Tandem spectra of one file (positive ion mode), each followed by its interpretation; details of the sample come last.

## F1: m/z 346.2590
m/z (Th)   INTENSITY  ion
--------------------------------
173.1175   1000       C9H17O3+
275.2011   894        C18H27O2+
81.0700    636        C6H9+
109.1014   604        C8H13+
67.0547    393        C5H7+
195.1383   388
107.0857   383        C8H11+
133.1009   350        C10H13+
155.1070   345        C9H15O2+
93.0700    296        C7H9+
95.0855    287        C7H11+
119.0857   285        C9H11+
69.0702    273        C5H9+
105.0699   269        C8H9+
147.1169   250        C11H15+
125.0961   245        C8H13O+
159.1167   223        C12H15+
293.2100   210        C18H29O3+
149.1323   210        C11H17+
83.0856    206        C6H11+
79.0544    205        C6H7+
97.1015    200        C7H13+
121.1011   195        C9H13+
189.1117   192        C9H17O4+
149.0962   188        C10H13O+
135.1167   179        C10H15+
123.1170   118        C9H15+
131.0857   117        C10H11+
55.0548    111        C4H7+
213.1491   109        C12H21O3+
123.0805   108        C8H11O+
177.1271   105        C12H17O+
109.0651   96         C7H9O+
91.0541    93         C7H7+
137.0961   91         C9H13O+
163.1114   89         C11H15O+
-> Ion C18H36NO5+, likely [M+NH4]+ of C18H32O5; structure open. It comes off at 2.9 min.

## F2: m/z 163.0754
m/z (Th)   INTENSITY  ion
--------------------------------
105.0336   1000       C7H5O+
163.0755   280        precursor
139.9821   114
116.9662   57
106.0369   55
100.0243   49
-> Composition C10H11O2+; not identified further. Possibly formed in the source. It comes off at 3.0 min.

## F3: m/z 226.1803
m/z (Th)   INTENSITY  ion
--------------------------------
226.1804   1000       precursor
180.1748   851        C12H22N+
163.1483   391        C12H19+
81.0701    380        C6H9+
83.0857    368        C6H11+
95.0856    324        C7H11+
107.0856   243        C8H11+
97.1013    237        C7H13+
121.1013   217        C9H13+
69.0702    163        C5H9+
55.0548    139        C4H7+
93.0700    134        C7H9+
181.1589   133        C12H21O+
67.0546    126        C5H7+
57.0704    118        C4H9+
124.1122   112        C8H14N+
173.1326   111
208.1696   103
198.1853   102
97.0649    96         C6H9O+
111.0805   92         C7H11O+
100.0758   92         C5H10NO+
79.0544    80         C6H7+
109.1013   71         C8H13+
138.1279   68         C9H16N+
114.0916   68         C6H12NO+
110.0966   67         C7H12N+
71.0858    63         C5H11+
181.1780   60
131.0856   55
125.0961   54         C8H13O+
135.1170   54         C10H15+
86.0602    50
123.1167   46         C9H15+
85.0650    41         C5H9O+
128.1070   39         C7H14NO+
-> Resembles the [M+H-H2O]+ spectrum of FA 13:1;O2 (m/z 227.1642); the precursor differs by +HN -O. That gives C13H24NO2+. Suggests O replaced by NH (such as acid to amide). Treat the relationship as a lead only. It comes off at 3.0 min.

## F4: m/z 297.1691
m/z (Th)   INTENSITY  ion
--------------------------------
133.0650   1000       C9H9O+
261.1483   692        C16H21O3+
123.0807   507        C8H11O+
232.9279   489
139.0759   381        C8H11O2+
250.9384   344
191.1069   275        C12H15O2+
111.0806   261        C7H11O+
71.0495    163        C4H7O+
81.0701    158        C6H9+
238.2169   154
145.1011   153        C11H13+
243.1385   152        C16H19O2+
93.0702    131        C7H9+
215.1439   130        C15H19O+
79.0544    124        C6H7+
270.1391   123
95.0855    123        C7H11+
297.1696   117        precursor
279.1594   106        C16H23O4+
105.0703   104        C8H9+
129.0702   102        C10H9+
121.1011   99         C9H13+
163.1128   98         C11H15O+
135.1170   94         C10H15+
137.0967   93         C9H13O+
84.9597    91
113.0001   90
163.0756   90         C10H11O2+
87.0440    84         C4H7O2+
232.8786   81
81.0336    79         C5H5O+
91.0542    73         C7H7+
121.0647   67         C8H9O+
111.0440   67         C6H7O2+
67.0546    66         C5H7+
-> Composition C16H25O5+; not identified further. It comes off at 3.0 min.
Structure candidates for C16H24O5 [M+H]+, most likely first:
0.07 CC(C)=CCC12OC1C1OC(C(C)(C)O)CC1(O)CC2=O
0.03 CC(C)=CCC12OC1C1OC(C(C)(C)O)CC13OC3C2O
0.90 none of these

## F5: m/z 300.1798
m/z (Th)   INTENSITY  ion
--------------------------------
123.1169   1000       C9H15+
86.0602    750        C4H8NO+
168.1385   328        C10H18NO+
58.0656    193        C3H8N+
81.0701    120        C6H9+
112.0758   119        C6H10NO+
100.0757   55         C5H10NO+
300.1787   47         precursor
124.1204   43
-> Composition C15H26NO5+; not identified further. It comes off at 3.0 min.

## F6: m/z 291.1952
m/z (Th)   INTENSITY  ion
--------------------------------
167.1068   1000       C10H15O2+
121.1012   230        C9H13+
149.0959   116        C10H13O+
93.0700    99         C7H9+
273.1844   96         C18H25O2+
81.0702    95         C6H9+
291.1952   88         precursor
233.1539   85         C15H21O2+
109.0650   81         C7H9O+
245.1284   79
123.1171   76         C9H15+
202.1068   74
105.0699   71         C8H9+
80.9480    69
69.0703    67         C5H9+
107.0855   63         C8H11+
-> Composition C18H27O3+; not identified further. It comes off at 2.9 min.

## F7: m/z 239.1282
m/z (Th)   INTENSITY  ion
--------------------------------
105.0336   1000       C7H5O+
163.0754   945        C10H11O2+
98.9842    259
89.0597    177        C4H9O2+
59.0496    135        C3H7O+
133.0861   54         C6H13O3+
-> Ion C13H19O4+, likely [M+H]+ of C13H18O4; structure open. It comes off at 3.0 min.
Structure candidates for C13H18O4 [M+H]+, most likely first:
0.14 2-[2-(2-methoxyethoxy)ethoxy]-1-phenylethanone, COCCOCCOCC(=O)c1ccccc1
0.09 1-(2-hydroxypropoxy)propan-2-yl benzoate, CC(O)COCC(C)OC(=O)c1ccccc1
0.77 none of these

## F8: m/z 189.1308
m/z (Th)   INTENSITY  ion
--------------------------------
189.1307   1000       precursor
83.0857    274        C6H11+
77.0058    248        C2H5OS+
69.0702    173        C5H9+
97.1013    112        C7H13+
55.0547    110        C4H7+
57.0703    78         C4H9+
105.0371   70         C4H9OS+
71.0858    63         C5H11+
91.0212    58         C3H7OS+
62.9903    58         CH3OS+
81.0700    46         C6H9+
95.0856    40         C7H11+
171.1171   32
87.0263    28         C4H7S+
119.0526   28         C5H11OS+
101.0422   27         C5H9S+
115.0578   26         C6H11S+
73.0287    23
73.0109    19         C3H5S+
111.1169   17         C8H15+
58.9955    16         C2H3S+
166.9432   16
133.0683   16         C6H13OS+
-> Ion C10H21OS+, likely [M+H]+ of C10H20OS; structure open. It comes off at 3.0 min.

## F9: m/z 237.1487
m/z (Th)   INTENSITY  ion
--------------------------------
237.1485   1000       precursor
159.1170   233        C12H15+
181.0858   137        C10H13O3+
177.1276   85         C12H17O+
219.1384   79         C14H19O2+
163.0753   65         C10H11O2+
93.0699    50         C7H9+
137.0596   49         C8H9O2+
121.0648   47         C8H9O+
135.0804   46         C9H11O+
81.0700    45         C6H9+
109.0651   28         C7H9O+
139.0756   27         C8H11O2+
83.0493    26         C5H7O+
99.0441    24         C5H7O2+
107.0855   23         C8H11+
119.0852   22         C9H11+
95.0860    22         C7H11+
131.0856   21         C10H11+
109.1012   21         C8H13+
151.0746   19         C9H11O2+
201.1269   19         C14H17O+
153.0907   18         C9H13O2+
173.1323   17         C13H17+
160.1203   17
57.0703    17         C4H9+
133.1004   16         C10H13+
232.8785   16
213.9231   15
87.0437    15         C4H7O2+
85.0289    14         C4H5O2+
135.1171   14         C10H15+
95.0487    14         C6H7O+
117.0701   13         C9H9+
225.7872   13
161.0959   13         C11H13O+
-> Composition C14H21O3+; not identified further. It comes off at 2.8 min.

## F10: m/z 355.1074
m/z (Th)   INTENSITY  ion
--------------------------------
305.0699   1000       C13H13N4O3S+
259.1189   932        C13H15N4O2+
244.0957   182        C12H12N4O2+•
121.0649   162        C8H9O+
243.0876   158        C12H11N4O2+
257.1041   146        C13H13N4O2+
168.1385   144
306.0726   89
323.0806   78         C13H15N4O4S+
200.0819   68         C11H10N3O+
260.1223   65
229.0724   56         C11H9N4O2+
70.0655    50         C4H8N+
186.0667   48         C10H8N3O+
242.0921   46         C13H12N3O2+
168.0770   46         C7H10N3O2+
226.1440   45
161.0713   43         C9H9N2O+
156.0118   41         C6H6NO2S+
-> Ion C14H19N4O5S+, likely [M+H]+ of C14H18N4O5S; structure open. It comes off at 2.9 min.

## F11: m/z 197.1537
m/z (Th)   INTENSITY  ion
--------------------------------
95.0856    1000       C7H11+
74.9312    872
133.9680   710
81.0701    608        C6H9+
151.9786   421
67.0546    384        C5H7+
161.1326   377        C12H17+
83.0857    322        C6H11+
109.1012   314        C8H13+
115.9575   313
179.1432   273        C12H19O+
69.0703    255        C5H9+
119.0854   234        C9H11+
55.0547    232        C4H7+
97.0649    214        C6H9O+
85.0648    182        C5H9O+
133.1012   177        C10H13+
135.1167   150        C10H15+
105.0700   149        C8H9+
93.0699    148        C7H9+
163.1483   146
97.1013    136        C7H13+
197.1540   128        precursor
107.0856   126        C8H11+
137.1326   121        C10H17+
121.1009   114        C9H13+
137.0960   111        C9H13O+
91.0543    104        C7H7+
79.0544    103        C6H7+
123.0803   103        C8H11O+
111.0801   100        C7H11O+
181.1585   97
179.1073   94
71.0495    62         C4H7O+
57.0704    49         C4H9+
80.9484    42
-> Composition C12H21O2+; not identified further. It comes off at 3.0 min.

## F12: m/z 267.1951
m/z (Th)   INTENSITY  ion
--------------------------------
137.0961   1000       C9H13O+
95.0855    791        C7H11+
221.1901   564        C15H25O+
267.1956   530        precursor
249.1846   421        C16H25O2+
83.0857    371        C6H11+
81.0701    365        C6H9+
119.0855   354        C9H11+
109.1013   341        C8H13+
121.1012   326        C9H13+
139.1118   308
93.0700    263        C7H9+
107.0856   243        C8H11+
123.0799   191        C8H11O+
153.0909   187
67.0546    182        C5H7+
111.0805   177        C7H11O+
91.0543    156        C7H7+
203.1794   154        C15H23+
79.0545    146        C6H7+
133.1012   141        C10H13+
69.0703    139        C5H9+
99.0805    135        C6H11O+
55.0548    126        C4H7+
105.0699   123        C8H9+
125.0963   123        C8H13O+
135.1169   119        C10H15+
131.0859   102        C10H11+
123.1172   98         C9H15+
97.1013    65         C7H13+
213.1646   64         C16H21+
165.0913   64
135.0807   58         C9H11O+
147.1167   57         C11H15+
55.0184    52         C3H3O+
231.1744   52         C16H23O+
-> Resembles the [M+H-2H2O]+ spectrum of FA 18:2;O3 (m/z 293.2111); the precursor differs by -C2H2. Ion formula C16H27O3+. The scaffold is a hypothesis. It comes off at 3.1 min.

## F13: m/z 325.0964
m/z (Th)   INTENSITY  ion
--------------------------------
325.0964   1000       precursor
156.0115   845        C6H6NO2S+
170.0926   385        C7H12N3O2+
142.0613   308        C5H8N3O2+
108.0444   279        C6H6NO+
92.0496    154        C6H6N+
297.0652   150
231.0876   82
259.1183   75
232.0388   64
-> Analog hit: sulfacytine | CCn1ccc(NS(=O)(=O)c2ccc(N)cc2)nc1=O | [M+H]+ | delta +30.0106 | +CH2O. Likely C13H16N4O4S, observed as [M+H]+. Treat the relationship as a lead only. It comes off at 2.9 min.

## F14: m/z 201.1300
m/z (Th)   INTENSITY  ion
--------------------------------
201.1308   1000       precursor
95.0856    241        C7H11+
77.0057    124        C2H5OS+
81.0701    95         C6H9+
151.1485   93         C11H19+
69.0702    70         C5H9+
109.1012   66         C8H13+
146.9612   47
91.0212    46         C3H7OS+
131.9740   45
83.0856    44         C6H11+
57.0703    33         C4H9+
128.9509   21
80.9479    20
114.0552   19
158.9608   18
67.0546    18         C5H7+
62.9903    16         CH3OS+
76.9279    16
135.9651   16
55.0546    15         C4H7+
128.1437   14
115.9796   13
125.1327   13         C9H17+
73.0110    12         C3H5S+
111.1163   11         C8H15+
101.0596   11
85.0652    10         C5H9O+
155.9747   10
119.0528   10         C5H11OS+
172.0918   10
-> Composition C11H21OS+; not identified further. It comes off at 2.9 min.

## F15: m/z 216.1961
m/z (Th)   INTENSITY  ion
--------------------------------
163.1483   1000       C12H19+
83.0857    580        C6H11+
181.1588   500        C12H21O+
97.1013    425        C7H13+
107.0856   313        C8H11+
81.0701    308        C6H9+
121.1012   290        C9H13+
69.0702    276        C5H9+
198.1853   252        C12H24NO+
95.0856    221        C7H11+
55.0547    211        C4H7+
97.0649    204        C6H9O+
111.0805   191        C7H11O+
125.0962   176
93.0699    145        C7H9+
57.0704    144        C4H9+
216.1959   111        precursor
109.1013   94         C8H13+
123.1170   86         C9H15+
135.1169   86         C10H15+
71.0859    85         C5H11+
67.0546    84         C5H7+
139.1117   83         C9H15O+
100.0757   78         C5H10NO+
85.0650    73         C5H9O+
114.0915   69         C6H12NO+
71.0496    61         C4H7O+
115.0755   51         C6H11O2+
79.0544    50         C6H7+
164.1518   49
85.1013    48         C6H13+
86.0602    45         C4H8NO+
199.1693   43         C12H23O2+
139.1481   42         C10H19+
129.0910   41         C7H13O2+
-> Composition C12H26NO2+; not identified further. Likely class: Fatty Acyls. It comes off at 2.8 min.

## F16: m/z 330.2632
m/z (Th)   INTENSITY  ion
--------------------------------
267.1957   1000       C16H27O3+
95.0855    385        C7H11+
249.1855   385        C16H25O2+
81.0701    301        C6H9+
198.1491   275        C11H20NO2+
93.0698    259        C7H9+
123.1168   235        C9H15+
221.1906   231        C15H25O+
107.0855   225        C8H11+
83.0858    186        C6H11+
119.0856   127        C9H11+
111.0807   126        C7H11O+
137.0960   123        C9H13O+
79.0546    120        C6H7+
109.1011   107        C8H13+
123.0804   102        C8H11O+
153.0914   98         C9H13O2+
80.9480    96
109.0648   90         C7H9O+
67.0546    89         C5H7+
121.1011   87         C9H13+
97.0646    87         C6H9O+
99.0806    82         C6H11O+
131.0856   79         C10H11+
144.0447   79
133.1007   76         C10H13+
135.1171   71         C10H15+
149.0597   71         C9H9O2+
83.0492    70         C5H7O+
203.1798   70         C15H23+
85.0648    66         C5H9O+
129.0696   65         C10H9+
289.7009   64
161.1326   63         C12H17+
147.0815   63         C10H11O+
135.0802   62         C9H11O+
-> Composition C18H36NO4+; not identified further. It comes off at 3.1 min.

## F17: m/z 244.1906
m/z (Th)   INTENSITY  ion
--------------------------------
226.1803   1000       C13H24NO2+
180.1747   288        C12H22N+
163.1482   162        C12H19+
81.0700    98         C6H9+
83.0856    91         C6H11+
95.0855    78         C7H11+
227.1837   69
107.0855   69         C8H11+
181.1587   65         C12H21O+
97.1012    61         C7H13+
121.1012   61         C9H13+
208.1696   58         C13H22NO+
198.1853   56         C12H24NO+
173.1325   49         C13H17+
-> Ion C13H26NO3+, likely [M+H]+ of C13H25NO3; structure open. Likely class: Fatty Acyls. It comes off at 3.0 min.
Structure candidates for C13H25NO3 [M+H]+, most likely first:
0.21 13-amino-13-oxotridecanoic acid, NC(=O)CCCCCCCCCCCC(=O)O (in silico)
0.79 none of these

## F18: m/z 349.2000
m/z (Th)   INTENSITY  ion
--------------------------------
109.1014   1000       C8H13+
349.1985   240        precursor
149.0965   120        C10H13O+
93.0699    98         C7H9+
179.0712   98         C10H11O3+
331.1895   97         C20H27O4+
177.0910   96         C11H13O2+
119.0857   60         C9H11+
81.0703    58         C6H9+
135.0805   58         C9H11O+
99.0441    55         C5H7O2+
67.0547    51         C5H7+
121.0653   51         C8H9O+
127.1122   48         C8H15O+
95.0859    47         C7H11+
131.0858   45         C10H11+
117.0698   42         C9H9+
109.0650   41         C7H9O+
79.0545    41         C6H7+
-> Composition C20H29O5+; not identified further. It comes off at 3.0 min.

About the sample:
Source given for the study: environmental samples
MS platform: Q Exactive
Preparation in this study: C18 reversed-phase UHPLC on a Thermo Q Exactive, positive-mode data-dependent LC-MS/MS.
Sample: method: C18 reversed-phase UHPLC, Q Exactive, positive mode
Project: EMP 500 Metabolomics
